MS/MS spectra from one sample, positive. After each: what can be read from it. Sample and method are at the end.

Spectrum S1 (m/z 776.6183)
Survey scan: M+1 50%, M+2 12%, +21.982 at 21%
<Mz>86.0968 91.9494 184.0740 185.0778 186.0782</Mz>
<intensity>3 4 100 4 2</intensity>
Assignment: Lipid: PC 35:0 (C43H86NO8P, [M+H]+). Only the total of carbons and double bonds is known. RT 14.2 min. Collision energy 27.5.
Peak formulas, by exact mass: m/z 184.0740 C5H15NO4P+

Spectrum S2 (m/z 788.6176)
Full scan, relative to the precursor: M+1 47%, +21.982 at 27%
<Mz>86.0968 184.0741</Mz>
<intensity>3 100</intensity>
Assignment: Ion C44H87NO8P+, likely [M+H]+ of C44H86NO8P; structure open. RT 14.3 min. Collision energy 27.5.
Peak formulas, by exact mass: m/z 184.0741 C5H15NO4P+

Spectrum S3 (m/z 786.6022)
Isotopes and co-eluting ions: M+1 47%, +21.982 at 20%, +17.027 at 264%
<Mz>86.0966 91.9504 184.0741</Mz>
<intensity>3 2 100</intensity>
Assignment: The ion is C44H85NO8P+. RT 14.3 min. Collision energy 27.5.
Peak formulas, by exact mass: m/z 184.0741 C5H15NO4P+

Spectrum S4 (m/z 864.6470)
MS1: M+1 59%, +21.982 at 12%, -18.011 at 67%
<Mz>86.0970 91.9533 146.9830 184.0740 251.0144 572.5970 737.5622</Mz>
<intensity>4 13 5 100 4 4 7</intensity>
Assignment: Ion C50H91NO8P+, likely [M+H]+ of C50H90NO8P; structure open. RT 14.4 min. Collision energy 27.5.
Peak formulas, by exact mass: m/z 86.0970 C5H12N+ | m/z 184.0740 C5H15NO4P+ | m/z 737.5622 C47H78O4P+

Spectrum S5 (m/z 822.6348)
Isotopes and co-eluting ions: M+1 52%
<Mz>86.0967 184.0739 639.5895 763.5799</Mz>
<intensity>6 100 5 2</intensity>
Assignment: Level 3: PC O-40:5 | C48H88NO7P | [M+H]+. RT 14.4 min. Collision energy 27.5.
Peak formulas, by exact mass: m/z 86.0967 C5H12N+ | m/z 184.0739 C5H15NO4P+

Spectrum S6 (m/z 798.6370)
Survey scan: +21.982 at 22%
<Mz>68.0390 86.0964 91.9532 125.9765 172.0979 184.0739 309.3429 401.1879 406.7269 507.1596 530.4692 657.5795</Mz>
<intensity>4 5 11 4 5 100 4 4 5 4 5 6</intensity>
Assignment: Level 3: PC O-38:3 | C46H88NO7P | [M+H]+. Sum composition; the individual chains are not resolved. RT 14.5 min. Collision energy 27.5.
Peak formulas, by exact mass: m/z 86.0964 C5H12N+ | m/z 172.0979 C8H14NO3+ | m/z 184.0739 C5H15NO4P+ | m/z 530.4692 C31H65NO3P+

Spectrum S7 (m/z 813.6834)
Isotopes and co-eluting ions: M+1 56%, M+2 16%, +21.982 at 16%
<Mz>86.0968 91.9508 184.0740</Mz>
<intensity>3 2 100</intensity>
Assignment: SM 42:2;O2, C47H93N2O6P, [M+H]+; sphingomyelin by its class-specific fragments. RT 14.6 min. Collision energy 27.5.
Peak formulas, by exact mass: m/z 184.0740 C5H15NO4P+

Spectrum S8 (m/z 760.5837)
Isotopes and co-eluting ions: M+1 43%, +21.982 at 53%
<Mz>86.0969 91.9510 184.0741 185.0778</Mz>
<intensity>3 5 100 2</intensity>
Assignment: PC 34:1, C42H82NO8P, [M+H]+; phosphatidylcholine by its class-specific fragments. Sum composition; the individual chains are not resolved. RT 14.6 min. Collision energy 27.5.
Peak formulas, by exact mass: m/z 184.0741 C5H15NO4P+

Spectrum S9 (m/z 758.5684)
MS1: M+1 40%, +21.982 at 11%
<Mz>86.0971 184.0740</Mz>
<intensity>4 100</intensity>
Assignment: Lipid: PC 34:2 (C42H80NO8P, [M+H]+). RT 14.6 min. Collision energy 27.5.
Peak formulas, by exact mass: m/z 86.0971 C5H12N+ | m/z 184.0740 C5H15NO4P+

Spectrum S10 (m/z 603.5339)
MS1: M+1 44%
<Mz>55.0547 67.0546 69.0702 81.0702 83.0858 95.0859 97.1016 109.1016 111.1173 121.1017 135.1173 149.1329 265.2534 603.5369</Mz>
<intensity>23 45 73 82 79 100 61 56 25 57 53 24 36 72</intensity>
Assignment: Ion C39H71O4+, likely [M+H-H2O]+ of C39H72O5; structure open. RT 14.6 min. Collision energy 27.5.
Peak formulas, by exact mass: m/z 55.0547 C4H7+ | m/z 67.0546 C5H7+ | m/z 69.0702 C5H9+ | m/z 81.0702 C6H9+ | m/z 83.0858 C6H11+ | m/z 95.0859 C7H11+ | m/z 97.1016 C7H13+ | m/z 109.1016 C8H13+ | m/z 111.1173 C8H15+ | m/z 121.1017 C9H13+ | m/z 135.1173 C10H15+ | m/z 149.1329 C11H17+ | m/z 265.2534 C18H33O+ | m/z 603.5369 precursor

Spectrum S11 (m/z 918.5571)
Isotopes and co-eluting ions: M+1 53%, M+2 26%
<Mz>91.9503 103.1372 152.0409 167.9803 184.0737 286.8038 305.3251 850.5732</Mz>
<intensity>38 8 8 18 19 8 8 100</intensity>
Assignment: No confident match or formula. RT 14.6 min. Collision energy 27.5.

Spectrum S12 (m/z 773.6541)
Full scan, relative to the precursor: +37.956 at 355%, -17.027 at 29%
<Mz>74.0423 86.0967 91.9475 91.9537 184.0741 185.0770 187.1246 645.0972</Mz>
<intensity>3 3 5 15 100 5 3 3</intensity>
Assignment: Lipid: SM 39:1;O2 (C44H89N2O6P, [M+H]+). Only the total of carbons and double bonds is known. RT 14.7 min. Collision energy 27.5.
Peak formulas, by exact mass: m/z 184.0741 C5H15NO4P+

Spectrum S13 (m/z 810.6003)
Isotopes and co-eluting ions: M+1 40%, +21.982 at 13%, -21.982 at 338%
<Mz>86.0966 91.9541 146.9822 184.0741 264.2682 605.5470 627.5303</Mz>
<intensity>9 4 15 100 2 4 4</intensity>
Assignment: Ion C46H85NO8P+, likely [M+H]+ of C46H84NO8P; structure open. Class: Glycerophospholipids. RT 14.8 min. Collision energy 27.5.
Peak formulas, by exact mass: m/z 86.0966 C5H12N+ | m/z 184.0741 C5H15NO4P+

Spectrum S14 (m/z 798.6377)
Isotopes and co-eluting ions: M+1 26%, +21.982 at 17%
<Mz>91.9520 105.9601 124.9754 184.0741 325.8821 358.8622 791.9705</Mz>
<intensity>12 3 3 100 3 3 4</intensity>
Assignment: Level 3: PC O-38:3 | C46H88NO7P | [M+H]+. RT 15.0 min. Collision energy 27.5.
Peak formulas, by exact mass: m/z 184.0741 C5H15NO4P+

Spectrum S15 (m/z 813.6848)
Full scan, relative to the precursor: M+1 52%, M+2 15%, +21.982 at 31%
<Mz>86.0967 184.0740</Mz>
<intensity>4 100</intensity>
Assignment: [M+H]+ of SM 42:2;O2, C47H93N2O6P (rule-based lipid annotation). RT 15.0 min. Collision energy 27.5.
Peak formulas, by exact mass: m/z 184.0740 C5H15NO4P+

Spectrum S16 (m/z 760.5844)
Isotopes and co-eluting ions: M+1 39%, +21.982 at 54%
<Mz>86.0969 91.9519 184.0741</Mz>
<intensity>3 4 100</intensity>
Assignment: Fragments are those of a phosphatidylcholine. Mass fits PC 34:1, C42H82NO8P, as [M+H]+. RT 15.0 min. Collision energy 27.5.
Peak formulas, by exact mass: m/z 184.0741 C5H15NO4P+

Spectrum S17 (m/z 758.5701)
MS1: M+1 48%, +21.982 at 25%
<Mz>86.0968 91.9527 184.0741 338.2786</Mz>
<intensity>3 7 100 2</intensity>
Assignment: Fragments are those of a phosphatidylcholine. Mass fits PC 34:2, C42H80NO8P, as [M+H]+. Only the total of carbons and double bonds is known. RT 15.0 min. Collision energy 27.5.
Peak formulas, by exact mass: m/z 184.0741 C5H15NO4P+

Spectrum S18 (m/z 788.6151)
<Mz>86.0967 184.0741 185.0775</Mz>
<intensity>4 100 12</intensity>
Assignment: Ion C44H87NO8P+, likely [M+H]+ of C44H86NO8P; structure open. RT 15.1 min. Collision energy 27.5.
Peak formulas, by exact mass: m/z 184.0741 C5H15NO4P+

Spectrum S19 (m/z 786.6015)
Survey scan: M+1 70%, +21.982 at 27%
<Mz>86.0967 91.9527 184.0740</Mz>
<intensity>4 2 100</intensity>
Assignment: The ion is C44H85NO8P+. Class: Glycerophospholipids. RT 15.1 min. Collision energy 27.5.
Peak formulas, by exact mass: m/z 184.0740 C5H15NO4P+

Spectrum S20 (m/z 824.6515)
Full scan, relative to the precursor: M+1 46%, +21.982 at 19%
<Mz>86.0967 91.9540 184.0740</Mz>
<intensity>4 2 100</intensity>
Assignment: ether phosphatidylcholine; PC O-40:4; C48H90NO7P; [M+H]+. RT 15.2 min. Collision energy 27.5.
Peak formulas, by exact mass: m/z 184.0740 C5H15NO4P+

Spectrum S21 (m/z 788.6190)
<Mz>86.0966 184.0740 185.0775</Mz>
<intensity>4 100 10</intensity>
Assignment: Ion C44H87NO8P+, likely [M+H]+ of C44H86NO8P; structure open. Class: Glycerophospholipids. RT 15.4 min. Collision energy 27.5.
Peak formulas, by exact mass: m/z 184.0740 C5H15NO4P+

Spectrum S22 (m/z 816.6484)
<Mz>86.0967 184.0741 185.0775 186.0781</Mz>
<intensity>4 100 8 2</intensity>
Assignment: Ion C46H91NO8P+, likely [M+H]+ of C46H90NO8P; structure open. Class: Glycerophospholipids. RT 15.5 min. Collision energy 27.5.
Peak formulas, by exact mass: m/z 86.0967 C5H12N+ | m/z 184.0741 C5H15NO4P+

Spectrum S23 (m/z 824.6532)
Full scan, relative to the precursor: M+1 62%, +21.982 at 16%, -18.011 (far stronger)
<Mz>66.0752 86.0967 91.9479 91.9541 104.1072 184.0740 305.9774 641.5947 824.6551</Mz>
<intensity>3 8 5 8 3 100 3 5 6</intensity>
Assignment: ether phosphatidylcholine; PC O-40:4; C48H90NO7P; [M+H]+. Only the total of carbons and double bonds is known. RT 15.6 min. Collision energy 27.5.
Peak formulas, by exact mass: m/z 86.0967 C5H12N+ | m/z 184.0740 C5H15NO4P+ | m/z 824.6551 precursor

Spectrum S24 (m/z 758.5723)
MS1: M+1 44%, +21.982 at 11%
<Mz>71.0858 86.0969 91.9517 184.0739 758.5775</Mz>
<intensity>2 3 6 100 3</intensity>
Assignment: [M+H]+ of PC 34:2, C42H80NO8P (rule-based lipid annotation). RT 15.8 min. Collision energy 27.5.
Peak formulas, by exact mass: m/z 184.0739 C5H15NO4P+ | m/z 758.5775 precursor

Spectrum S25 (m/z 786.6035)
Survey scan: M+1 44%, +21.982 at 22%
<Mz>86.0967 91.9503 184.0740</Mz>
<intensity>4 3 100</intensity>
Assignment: The ion is C44H85NO8P+. RT 15.8 min. Collision energy 27.5.
Peak formulas, by exact mass: m/z 184.0740 C5H15NO4P+

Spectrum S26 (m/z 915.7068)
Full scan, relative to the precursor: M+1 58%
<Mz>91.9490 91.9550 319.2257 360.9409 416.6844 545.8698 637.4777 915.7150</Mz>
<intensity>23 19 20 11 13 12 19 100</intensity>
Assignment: Not annotated. RT 15.9 min. Collision energy 27.5.

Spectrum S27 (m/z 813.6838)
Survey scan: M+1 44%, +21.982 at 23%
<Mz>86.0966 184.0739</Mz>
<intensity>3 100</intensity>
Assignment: [M+H]+ of SM 42:2;O2, C47H93N2O6P (rule-based lipid annotation). RT 16.1 min. Collision energy 27.5.
Peak formulas, by exact mass: m/z 184.0739 C5H15NO4P+

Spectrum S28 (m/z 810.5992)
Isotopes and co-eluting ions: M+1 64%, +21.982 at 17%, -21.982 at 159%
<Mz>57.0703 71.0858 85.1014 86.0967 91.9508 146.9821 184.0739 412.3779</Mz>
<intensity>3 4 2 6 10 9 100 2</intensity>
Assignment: Ion C46H85NO8P+, likely [M+H]+ of C46H84NO8P; structure open. Class: Glycerophospholipids. RT 16.1 min. Collision energy 27.5.
Peak formulas, by exact mass: m/z 71.0858 C5H11+ | m/z 86.0967 C5H12N+ | m/z 184.0739 C5H15NO4P+

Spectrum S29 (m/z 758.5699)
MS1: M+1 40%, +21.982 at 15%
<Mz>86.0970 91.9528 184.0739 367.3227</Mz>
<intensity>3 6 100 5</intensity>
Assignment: Level 3: PC 34:2 | C42H80NO8P | [M+H]+. RT 16.1 min. Collision energy 27.5.
Peak formulas, by exact mass: m/z 184.0739 C5H15NO4P+ | m/z 367.3227 C23H43O3+

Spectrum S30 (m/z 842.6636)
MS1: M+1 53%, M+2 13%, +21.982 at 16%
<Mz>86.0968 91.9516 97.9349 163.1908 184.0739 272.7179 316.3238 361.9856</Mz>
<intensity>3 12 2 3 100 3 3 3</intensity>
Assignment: Level 3: PC 40:2 | C48H92NO8P | [M+H]+. Sum composition; the individual chains are not resolved. RT 16.1 min. Collision energy 27.5.
Peak formulas, by exact mass: m/z 184.0739 C5H15NO4P+

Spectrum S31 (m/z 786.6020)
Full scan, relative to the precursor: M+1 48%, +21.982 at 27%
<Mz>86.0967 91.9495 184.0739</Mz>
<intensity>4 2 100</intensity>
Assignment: Fragments are those of a phosphatidylcholine. Mass fits PC 36:2, C44H84NO8P, as [M+H]+. Only the total of carbons and double bonds is known. RT 16.2 min. Collision energy 27.5.
Peak formulas, by exact mass: m/z 86.0967 C5H12N+ | m/z 184.0739 C5H15NO4P+

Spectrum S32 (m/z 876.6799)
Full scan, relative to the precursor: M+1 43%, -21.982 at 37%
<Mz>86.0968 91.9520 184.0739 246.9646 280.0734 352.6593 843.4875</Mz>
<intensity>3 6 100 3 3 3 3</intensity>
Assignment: Lipid: PC O-44:6 (C52H94NO7P, [M+H]+). RT 16.3 min. Collision energy 27.5.
Peak formulas, by exact mass: m/z 184.0739 C5H15NO4P+

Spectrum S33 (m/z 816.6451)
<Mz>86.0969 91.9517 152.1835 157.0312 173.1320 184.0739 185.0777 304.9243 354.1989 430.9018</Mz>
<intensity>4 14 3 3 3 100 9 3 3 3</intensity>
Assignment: Ion C46H91NO8P+, likely [M+H]+ of C46H90NO8P; structure open. RT 16.3 min. Collision energy 27.5.
Peak formulas, by exact mass: m/z 184.0739 C5H15NO4P+

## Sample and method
Mass spectrometer: Thermo Q Exactive Orbitrap
Run type: pooled QC
Sample: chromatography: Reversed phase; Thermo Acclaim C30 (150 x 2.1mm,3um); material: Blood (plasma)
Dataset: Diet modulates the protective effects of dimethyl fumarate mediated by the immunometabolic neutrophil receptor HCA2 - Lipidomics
